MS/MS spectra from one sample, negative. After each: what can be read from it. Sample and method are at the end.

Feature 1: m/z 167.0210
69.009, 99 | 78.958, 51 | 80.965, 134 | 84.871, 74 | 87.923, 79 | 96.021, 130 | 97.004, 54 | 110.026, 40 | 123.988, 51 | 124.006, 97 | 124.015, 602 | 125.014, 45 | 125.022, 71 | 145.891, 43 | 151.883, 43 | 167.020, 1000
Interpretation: C5H3N4O3-; most likely C5H4N4O3 as [M-H]-. No structure assigned. Observed at 0.9 min. Energy setting: 15.
Assigned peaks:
m/z 69.009 C2HN2O-
m/z 96.021 C3H2N3O-
m/z 97.004 C3HN2O2-
m/z 124.015 C4H2N3O2-
m/z 167.020 C5H3N4O3- precursor
Possible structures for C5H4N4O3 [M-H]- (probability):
0.24 Uric acid, O=c1[nH]c(=O)c2[nH]c(O)nc2[nH]1
0.05 7-oxido-3,7-dihydropurin-7-ium-2,6-dione, O=c1[nH]c2c(c(=O)[nH]1)[NH+]([O-])C=N2
0.71 other

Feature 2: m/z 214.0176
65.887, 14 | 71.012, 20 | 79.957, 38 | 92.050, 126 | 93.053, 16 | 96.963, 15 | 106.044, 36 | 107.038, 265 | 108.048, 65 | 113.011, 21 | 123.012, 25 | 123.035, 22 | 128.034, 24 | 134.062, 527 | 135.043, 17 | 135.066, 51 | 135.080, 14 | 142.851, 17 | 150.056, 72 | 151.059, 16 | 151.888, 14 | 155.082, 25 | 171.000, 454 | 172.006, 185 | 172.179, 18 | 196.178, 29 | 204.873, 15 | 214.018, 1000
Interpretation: Composition C8H8NO4S-; not identified further. Observed at 1.2 min. Energy setting: 15.
Assigned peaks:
m/z 92.050 C6H6N-
m/z 128.034 C5H6NO3-
m/z 134.062 C8H8NO-
m/z 150.056 C8H8NO2-
m/z 214.018 C8H8NO4S- precursor

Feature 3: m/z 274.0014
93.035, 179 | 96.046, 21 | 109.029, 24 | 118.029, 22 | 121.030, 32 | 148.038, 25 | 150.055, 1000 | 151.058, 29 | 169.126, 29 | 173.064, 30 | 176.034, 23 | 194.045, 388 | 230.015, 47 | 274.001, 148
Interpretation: Composition C9H8NO7S-; not identified further. Likely class: Carboxylic acids and derivatives. Observed at 1.7 min. Energy setting: 15.
Assigned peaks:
m/z 93.035 C6H5O-
m/z 150.055 C8H8NO2-
m/z 194.045 C9H8NO4-
m/z 230.015 C8H8NO5S-
m/z 274.001 C9H8NO7S- precursor

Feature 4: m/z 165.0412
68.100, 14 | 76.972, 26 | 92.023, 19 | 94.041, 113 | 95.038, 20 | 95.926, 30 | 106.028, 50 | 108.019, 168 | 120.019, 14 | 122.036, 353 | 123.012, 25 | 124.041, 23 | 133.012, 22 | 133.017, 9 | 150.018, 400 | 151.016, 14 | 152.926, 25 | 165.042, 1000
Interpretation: C6H5N4O2-; most likely C6H6N4O2 as [M-H]-. No structure assigned. Observed at 1.7 min. Energy setting: 15.
Assigned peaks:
m/z 94.041 C4H4N3-
m/z 122.036 C5H4N3O-
m/z 165.042 C6H5N4O2- precursor
Possible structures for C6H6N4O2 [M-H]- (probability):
0.39 3-Methylxanthine, Cn1c(=O)[nH]c(=O)c2[nH]cnc21
0.06 7-methylxanthine, Cn1cnc2nc(O)nc(O)c21
0.06 4-methyl-1H-pyrazolo[4,5-d]pyrimidine-5,7-dione, Cn1c(=O)[nH]c(=O)c2[nH]ncc21
0.05 3-methyl-7,9-dihydropurine-6,8-dione, Cn1cnc(=O)c2[nH]c(=O)[nH]c21
0.44 other

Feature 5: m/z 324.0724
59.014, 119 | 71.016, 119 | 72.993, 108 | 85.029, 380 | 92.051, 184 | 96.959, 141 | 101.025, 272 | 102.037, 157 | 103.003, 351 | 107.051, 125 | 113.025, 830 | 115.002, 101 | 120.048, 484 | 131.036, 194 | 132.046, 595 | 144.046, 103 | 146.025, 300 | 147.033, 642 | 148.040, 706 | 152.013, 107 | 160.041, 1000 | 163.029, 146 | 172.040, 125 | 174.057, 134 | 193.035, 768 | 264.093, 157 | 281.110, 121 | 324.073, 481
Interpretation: C14H14NO8-; most likely C14H15NO8 as [M-H]-. No structure assigned. Observed at 2.0 min. Energy setting: 15.
Assigned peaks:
m/z 59.014 C2H3O2-
m/z 72.993 C2HO3-
m/z 85.029 C4H5O2-
m/z 92.051 C6H6N-
m/z 101.025 C4H5O3-
m/z 103.003 C3H3O4-
m/z 107.051 C7H7O-
m/z 113.025 C5H5O3-
m/z 115.002 C4H3O4-
m/z 131.036 C5H7O4-
m/z 132.046 C8H6NO-
m/z 144.046 C9H6NO-
m/z 148.040 C8H6NO2-
m/z 160.041 C9H6NO2-
m/z 172.040 C10H6NO2-
m/z 174.057 C10H8NO2-
m/z 193.035 C6H9O7-
m/z 324.073 C14H14NO8- precursor

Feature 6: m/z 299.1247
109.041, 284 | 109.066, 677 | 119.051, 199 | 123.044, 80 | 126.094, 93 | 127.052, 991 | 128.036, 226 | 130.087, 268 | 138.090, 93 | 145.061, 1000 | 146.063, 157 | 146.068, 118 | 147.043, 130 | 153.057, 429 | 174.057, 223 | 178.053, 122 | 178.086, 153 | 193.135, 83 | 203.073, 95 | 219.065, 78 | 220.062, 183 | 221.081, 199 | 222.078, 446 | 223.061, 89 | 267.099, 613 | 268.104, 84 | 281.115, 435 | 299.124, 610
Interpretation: C13H19N2O6-; most likely C13H20N2O6 as [M-H]-. No structure assigned. Observed at 2.0 min. Energy setting: 15.
Assigned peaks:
m/z 109.041 C5H5N2O-
m/z 109.066 C7H9O-
m/z 119.051 C8H7O-
m/z 123.044 C7H7O2-
m/z 126.094 C7H12NO-
m/z 127.052 C5H7N2O2-
m/z 128.036 C5H6NO3-
m/z 130.087 C6H12NO2-
m/z 145.061 C5H9N2O3-
m/z 153.057 C8H9O3-
m/z 174.057 C10H8NO2-
m/z 178.053 C9H8NO3-
m/z 193.135 C11H17N2O-
m/z 203.073 C12H11O3-
m/z 219.065 C12H11O4-
m/z 220.062 C11H10NO4-
m/z 221.081 C12H13O4-
m/z 222.078 C11H12NO4-
m/z 223.061 C11H11O5-
m/z 267.099 C12H15N2O5-
m/z 281.115 C13H17N2O5-
m/z 299.124 C13H19N2O6- precursor

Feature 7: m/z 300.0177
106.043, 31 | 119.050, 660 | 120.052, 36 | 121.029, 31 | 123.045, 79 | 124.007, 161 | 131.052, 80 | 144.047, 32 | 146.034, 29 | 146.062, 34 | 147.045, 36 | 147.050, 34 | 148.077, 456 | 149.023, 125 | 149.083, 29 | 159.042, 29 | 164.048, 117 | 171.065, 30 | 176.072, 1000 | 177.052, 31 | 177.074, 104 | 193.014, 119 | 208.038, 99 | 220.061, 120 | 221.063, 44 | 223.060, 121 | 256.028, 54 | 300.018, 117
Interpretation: C11H10NO7S-; most likely C11H11NO7S as [M-H]-. No structure assigned. Observed at 2.2 min. Energy setting: 15.
Assigned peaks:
m/z 119.050 C8H7O-
m/z 123.045 C7H7O2-
m/z 148.077 C9H10NO-
m/z 149.023 C8H5O3-
m/z 176.072 C10H10NO2-
m/z 193.014 C9H5O5-
m/z 220.061 C11H10NO4-
m/z 256.028 C10H10NO5S-
m/z 300.018 C11H10NO7S- precursor
Possible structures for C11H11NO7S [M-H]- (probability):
0.21 2-[[(E)-3-(3-sulfooxyphenyl)prop-2-enoyl]amino]acetic acid, O=C(O)CNC(=O)C=Cc1cccc(OS(=O)(=O)O)c1
0.03 C=C(C(=O)NCC(=O)O)c1ccc(OS(=O)(=O)O)cc1 (in silico)
0.76 other

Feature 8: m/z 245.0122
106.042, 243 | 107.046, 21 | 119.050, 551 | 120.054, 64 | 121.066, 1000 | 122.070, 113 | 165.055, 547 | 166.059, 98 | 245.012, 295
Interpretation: Composition C9H9O6S-; not identified further. Observed at 2.3 min. Energy setting: 15.
Assigned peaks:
m/z 119.050 C8H7O-
m/z 121.066 C8H9O-
m/z 165.055 C9H9O3-
m/z 245.012 C9H9O6S- precursor

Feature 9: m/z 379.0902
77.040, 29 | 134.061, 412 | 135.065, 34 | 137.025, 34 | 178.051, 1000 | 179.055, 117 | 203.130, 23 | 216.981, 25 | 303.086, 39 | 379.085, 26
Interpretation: C18H14F3N2O4-; most likely C18H15F3N2O4 as [M-H]-. No structure assigned. Observed at 2.4 min. Energy setting: 15.

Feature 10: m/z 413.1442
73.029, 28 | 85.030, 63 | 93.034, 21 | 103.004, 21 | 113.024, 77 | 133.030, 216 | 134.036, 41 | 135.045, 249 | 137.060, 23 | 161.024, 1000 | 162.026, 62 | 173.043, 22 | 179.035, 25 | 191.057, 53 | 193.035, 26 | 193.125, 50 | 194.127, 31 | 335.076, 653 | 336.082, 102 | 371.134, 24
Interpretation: C19H25O10-; most likely C19H26O10 as [M-H]-. No structure assigned. Observed at 2.5 min. Energy setting: 15.
Assigned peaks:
m/z 85.030 C4H5O2-
m/z 113.024 C5H5O3-
m/z 133.030 C8H5O2-
m/z 135.045 C8H7O2-
m/z 161.024 C9H5O3-
m/z 191.057 C7H11O6-
m/z 193.125 C12H17O2-
m/z 335.076 C16H15O8-
Possible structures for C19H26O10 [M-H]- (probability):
0.06 CC(CCO)OC1OC(COC(=O)C=Cc2ccc(O)c(O)c2)C(O)C(O)C1O (in silico)
0.05 CC(O)C(C)OC1OC(COC(=O)C=Cc2ccc(O)c(O)c2)C(O)C(O)C1O (in silico)
0.89 other

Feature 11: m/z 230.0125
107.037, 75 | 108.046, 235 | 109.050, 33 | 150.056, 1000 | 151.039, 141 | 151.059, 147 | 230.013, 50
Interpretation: C8H8NO5S-; most likely C8H9NO5S as [M-H]-. No structure assigned. Observed at 2.5 min. Energy setting: 15.
Assigned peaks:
m/z 108.046 C6H6NO-
m/z 150.056 C8H8NO2-
m/z 151.039 C8H7O3-
m/z 230.013 C8H8NO5S- precursor
Possible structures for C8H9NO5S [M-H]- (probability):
0.10 (3-acetamidophenyl) hydrogen sulfate, CC(=O)Nc1cccc(OS(=O)(=O)O)c1
0.06 Captan SO3, O=C1N=C(OS(=O)(=O)O)C2CC=CCC12
0.05 NC(=O)Cc1cccc(OS(=O)(=O)O)c1 (in silico)
0.79 other

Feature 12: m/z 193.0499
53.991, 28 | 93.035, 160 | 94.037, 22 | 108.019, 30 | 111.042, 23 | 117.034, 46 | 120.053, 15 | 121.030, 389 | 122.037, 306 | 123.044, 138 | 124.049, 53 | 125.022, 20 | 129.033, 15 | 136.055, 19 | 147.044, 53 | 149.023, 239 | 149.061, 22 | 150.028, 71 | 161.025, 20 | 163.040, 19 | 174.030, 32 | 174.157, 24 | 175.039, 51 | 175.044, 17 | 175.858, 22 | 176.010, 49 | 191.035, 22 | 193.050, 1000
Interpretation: Composition C10H9O4-; not identified further. Observed at 3.1 min. Energy setting: 15.
Assigned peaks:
m/z 93.035 C6H5O-
m/z 117.034 C8H5O-
m/z 121.030 C7H5O2-
m/z 123.044 C7H7O2-
m/z 147.044 C9H7O2-
m/z 149.023 C8H5O3-
m/z 149.061 C9H9O2-
m/z 161.025 C9H5O3-
m/z 163.040 C9H7O3-
m/z 175.039 C10H7O3-
m/z 193.050 C10H9O4- precursor

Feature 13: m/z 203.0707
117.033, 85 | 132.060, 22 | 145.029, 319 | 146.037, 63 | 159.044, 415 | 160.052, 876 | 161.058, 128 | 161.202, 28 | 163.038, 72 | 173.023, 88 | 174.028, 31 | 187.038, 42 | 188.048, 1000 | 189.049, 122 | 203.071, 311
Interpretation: C12H11O3-; most likely C12H12O3 as [M-H]-. No structure assigned. Observed at 3.7 min. Energy setting: 15.
Assigned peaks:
m/z 145.029 C9H5O2-
m/z 159.044 C10H7O2-
m/z 203.071 C12H11O3- precursor

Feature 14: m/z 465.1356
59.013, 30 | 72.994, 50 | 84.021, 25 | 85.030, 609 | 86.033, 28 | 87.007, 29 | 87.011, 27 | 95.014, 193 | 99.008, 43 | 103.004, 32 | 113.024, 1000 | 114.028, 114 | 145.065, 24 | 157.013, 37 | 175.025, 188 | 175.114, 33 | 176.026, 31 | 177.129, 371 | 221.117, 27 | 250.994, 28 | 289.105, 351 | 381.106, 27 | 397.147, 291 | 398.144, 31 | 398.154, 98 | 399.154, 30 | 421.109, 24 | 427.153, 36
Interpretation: Composition C20H26NaO11-; not identified further. This ion alone may not settle the call. Observed at 3.8 min. Energy setting: 15.
Assigned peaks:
m/z 72.994 C2HO3-
m/z 85.030 C4H5O2-
m/z 95.014 C5H3O2-
m/z 99.008 C4H3O3-
m/z 113.024 C5H5O3-
m/z 175.025 C6H7O6-
m/z 177.129 C12H17O-
m/z 289.105 C14H18NaO5-

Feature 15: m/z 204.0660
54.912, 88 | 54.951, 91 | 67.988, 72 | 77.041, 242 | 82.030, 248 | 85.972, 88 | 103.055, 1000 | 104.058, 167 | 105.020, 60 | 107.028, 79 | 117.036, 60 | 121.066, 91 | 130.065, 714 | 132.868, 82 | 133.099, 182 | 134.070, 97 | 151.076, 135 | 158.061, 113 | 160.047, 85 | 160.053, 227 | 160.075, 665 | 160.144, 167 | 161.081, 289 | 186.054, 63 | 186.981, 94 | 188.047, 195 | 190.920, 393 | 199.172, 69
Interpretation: Composition C11H10NO3-; not identified further. Observed at 4.0 min. Energy setting: 15.
Assigned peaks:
m/z 77.041 C6H5-
m/z 82.030 C4H4NO-
m/z 103.055 C8H7-
m/z 117.036 C8H5O-
m/z 121.066 C8H9O-
m/z 130.065 C9H8N-
m/z 158.061 C10H8NO-

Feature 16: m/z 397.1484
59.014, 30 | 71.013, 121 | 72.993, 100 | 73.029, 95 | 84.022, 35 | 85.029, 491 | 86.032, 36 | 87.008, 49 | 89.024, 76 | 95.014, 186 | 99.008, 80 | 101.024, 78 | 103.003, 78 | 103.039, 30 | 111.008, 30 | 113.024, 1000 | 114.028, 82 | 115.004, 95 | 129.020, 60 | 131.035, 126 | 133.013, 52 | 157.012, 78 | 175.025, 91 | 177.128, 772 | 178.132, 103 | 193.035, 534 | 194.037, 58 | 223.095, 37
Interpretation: C19H25O9-; most likely C19H26O9 as [M-H]-. No structure assigned. Observed at 4.2 min. Energy setting: 15.
Assigned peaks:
m/z 71.013 C3H3O2-
m/z 72.993 C2HO3-
m/z 73.029 C3H5O2-
m/z 85.029 C4H5O2-
m/z 87.008 C3H3O3-
m/z 89.024 C3H5O3-
m/z 95.014 C5H3O2-
m/z 99.008 C4H3O3-
m/z 101.024 C4H5O3-
m/z 103.003 C3H3O4-
m/z 113.024 C5H5O3-
m/z 115.004 C4H3O4-
m/z 129.020 C5H5O4-
m/z 131.035 C5H7O4-
m/z 133.013 C4H5O5-
m/z 175.025 C6H7O6-
m/z 177.128 C12H17O-
m/z 193.035 C6H9O7-
Possible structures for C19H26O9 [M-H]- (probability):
0.06 COc1ccc(CC(OC2OC(C(=O)O)C(O)C(O)C2O)C(=O)C(C)C)cc1
0.05 CC(C(=O)OC1OC(C(=O)O)C(O)C(O)C1O)c1ccc(C(O)C(C)C)cc1 (in silico)
0.89 other

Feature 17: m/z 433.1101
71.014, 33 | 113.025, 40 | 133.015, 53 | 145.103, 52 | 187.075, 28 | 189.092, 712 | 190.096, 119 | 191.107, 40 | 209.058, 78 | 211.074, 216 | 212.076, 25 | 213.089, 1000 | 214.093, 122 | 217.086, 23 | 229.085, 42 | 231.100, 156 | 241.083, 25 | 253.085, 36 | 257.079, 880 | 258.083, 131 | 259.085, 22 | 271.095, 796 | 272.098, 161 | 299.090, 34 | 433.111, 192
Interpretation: C19H22NaO10-; most likely C19H24O10 as [M+Na-2H]-. No structure assigned. This ion alone may not settle the call. Observed at 4.3 min. Energy setting: 15.
Assigned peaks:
m/z 133.015 C4H5O5-
m/z 145.103 C11H13-
m/z 189.092 C12H13O2-
m/z 209.058 C12H10NaO2-
m/z 211.074 C12H12NaO2-
m/z 213.089 C12H14NaO2-
m/z 229.085 C12H14NaO3-
m/z 231.100 C12H16NaO3-
m/z 257.079 C13H14NaO4-
m/z 271.095 C14H16NaO4-
m/z 433.111 C19H22NaO10- precursor

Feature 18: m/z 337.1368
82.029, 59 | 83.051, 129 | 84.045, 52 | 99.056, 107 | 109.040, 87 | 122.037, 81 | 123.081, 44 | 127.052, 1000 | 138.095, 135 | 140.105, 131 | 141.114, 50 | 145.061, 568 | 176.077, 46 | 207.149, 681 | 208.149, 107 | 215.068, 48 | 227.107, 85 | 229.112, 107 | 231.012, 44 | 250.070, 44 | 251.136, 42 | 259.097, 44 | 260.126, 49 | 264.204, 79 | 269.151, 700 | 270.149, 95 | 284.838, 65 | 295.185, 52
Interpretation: C14H22N2NaO6-; most likely C13H22N2O4 as [M-H+HCOONa]-. No structure assigned. Likely class: Carboxylic acids and derivatives. This ion alone may not settle the call. Observed at 4.5 min. Energy setting: 15.
Assigned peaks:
m/z 82.029 C4H4NO-
m/z 83.051 C5H7O-
m/z 99.056 C4H7N2O-
m/z 109.040 C5H5N2O-
m/z 123.081 C8H11O-
m/z 127.052 C5H7N2O2-
m/z 140.105 C6H15NNaO-
m/z 145.061 C5H9N2O3-
m/z 227.107 C13H16NaO2-
m/z 250.070 C10H13NNaO5-
m/z 251.136 C11H20N2NaO3-
m/z 259.097 C13H16NaO4-
m/z 260.126 C13H19NNaO3-
m/z 269.151 C13H21N2O4-

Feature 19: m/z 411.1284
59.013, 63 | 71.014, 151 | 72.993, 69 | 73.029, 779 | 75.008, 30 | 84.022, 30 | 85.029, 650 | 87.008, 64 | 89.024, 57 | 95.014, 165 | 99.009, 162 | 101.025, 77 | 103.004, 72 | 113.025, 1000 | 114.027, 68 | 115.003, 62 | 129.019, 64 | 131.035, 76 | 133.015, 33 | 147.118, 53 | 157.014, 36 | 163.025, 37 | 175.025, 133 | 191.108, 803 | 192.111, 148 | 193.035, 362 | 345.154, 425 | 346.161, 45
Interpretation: C19H23O10-; most likely C19H24O10 as [M-H]-. No structure assigned. Observed at 4.6 min. Energy setting: 15.
Assigned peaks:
m/z 59.013 C2H3O2-
m/z 71.014 C3H3O2-
m/z 72.993 C2HO3-
m/z 73.029 C3H5O2-
m/z 85.029 C4H5O2-
m/z 87.008 C3H3O3-
m/z 89.024 C3H5O3-
m/z 95.014 C5H3O2-
m/z 99.009 C4H3O3-
m/z 101.025 C4H5O3-
m/z 103.004 C3H3O4-
m/z 113.025 C5H5O3-
m/z 115.003 C4H3O4-
m/z 129.019 C5H5O4-
m/z 131.035 C5H7O4-
m/z 147.118 C11H15-
m/z 175.025 C6H7O6-
m/z 191.108 C12H15O2-
m/z 193.035 C6H9O7-
Possible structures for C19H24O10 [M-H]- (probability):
0.19 CC(Cc1ccc(C(C)C(=O)OC2OC(C(=O)O)C(O)C(O)C2O)cc1)C(=O)O
0.81 other

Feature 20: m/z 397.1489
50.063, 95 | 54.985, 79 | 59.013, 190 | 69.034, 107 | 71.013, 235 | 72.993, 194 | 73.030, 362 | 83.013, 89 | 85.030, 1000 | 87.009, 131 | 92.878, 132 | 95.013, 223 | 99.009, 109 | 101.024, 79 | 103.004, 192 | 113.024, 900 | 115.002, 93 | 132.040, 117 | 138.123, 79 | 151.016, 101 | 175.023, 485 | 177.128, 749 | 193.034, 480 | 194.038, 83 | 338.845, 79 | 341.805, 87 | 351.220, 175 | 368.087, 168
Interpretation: C19H25O9-; most likely C19H26O9 as [M-H]-. No structure assigned. Observed at 4.6 min. Energy setting: 15.
Assigned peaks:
m/z 59.013 C2H3O2-
m/z 69.034 C4H5O-
m/z 71.013 C3H3O2-
m/z 72.993 C2HO3-
m/z 73.030 C3H5O2-
m/z 83.013 C4H3O2-
m/z 85.030 C4H5O2-
m/z 87.009 C3H3O3-
m/z 95.013 C5H3O2-
m/z 99.009 C4H3O3-
m/z 101.024 C4H5O3-
m/z 103.004 C3H3O4-
m/z 113.024 C5H5O3-
m/z 177.128 C12H17O-
m/z 193.034 C6H9O7-
Possible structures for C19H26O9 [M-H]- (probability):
0.06 COc1ccc(CC(OC2OC(C(=O)O)C(O)C(O)C2O)C(=O)C(C)C)cc1
0.05 CC(C(=O)OC1OC(C(=O)O)C(O)C(O)C1O)c1ccc(C(O)C(C)C)cc1 (in silico)
0.89 other

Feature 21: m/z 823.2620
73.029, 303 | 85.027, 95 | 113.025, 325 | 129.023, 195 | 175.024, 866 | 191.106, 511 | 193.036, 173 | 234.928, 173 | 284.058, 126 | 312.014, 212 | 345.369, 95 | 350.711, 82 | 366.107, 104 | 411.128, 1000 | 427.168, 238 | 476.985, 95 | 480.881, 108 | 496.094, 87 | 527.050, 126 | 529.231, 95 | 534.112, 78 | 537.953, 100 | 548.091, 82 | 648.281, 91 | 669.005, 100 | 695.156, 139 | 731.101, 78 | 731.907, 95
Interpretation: Composition C38H47O20-; not identified further. This ion alone may not settle the call. Observed at 4.7 min. Energy setting: 15.
Assigned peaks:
m/z 73.029 C3H5O2-
m/z 113.025 C5H5O3-
m/z 175.024 C6H7O6-
m/z 193.036 C6H9O7-
m/z 411.128 C19H23O10-
m/z 427.168 C31H23O2-
m/z 527.050 C17H19O19-
m/z 529.231 C25H37O12-

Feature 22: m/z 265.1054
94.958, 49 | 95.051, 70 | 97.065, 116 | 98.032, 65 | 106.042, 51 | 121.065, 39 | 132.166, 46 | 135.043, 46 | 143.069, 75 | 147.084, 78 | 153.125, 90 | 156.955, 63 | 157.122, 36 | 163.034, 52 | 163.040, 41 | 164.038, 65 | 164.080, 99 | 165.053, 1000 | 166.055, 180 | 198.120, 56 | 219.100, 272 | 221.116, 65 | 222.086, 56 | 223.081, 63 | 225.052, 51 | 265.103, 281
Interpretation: Composition C12H18NaO5-; not identified further. This ion alone may not settle the call. Observed at 5.2 min. Energy setting: 15.
Assigned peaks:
m/z 95.051 C6H7O-
m/z 135.043 C6H8NaO2-
m/z 143.069 C5H12NaO3-
m/z 163.040 C9H7O3-
m/z 165.053 C7H10NaO3-
m/z 219.100 C11H16NaO3-
m/z 221.116 C11H18NaO3-
m/z 265.103 C12H18NaO5- precursor

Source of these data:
Acquired on: Waters SYNAPT G2-S
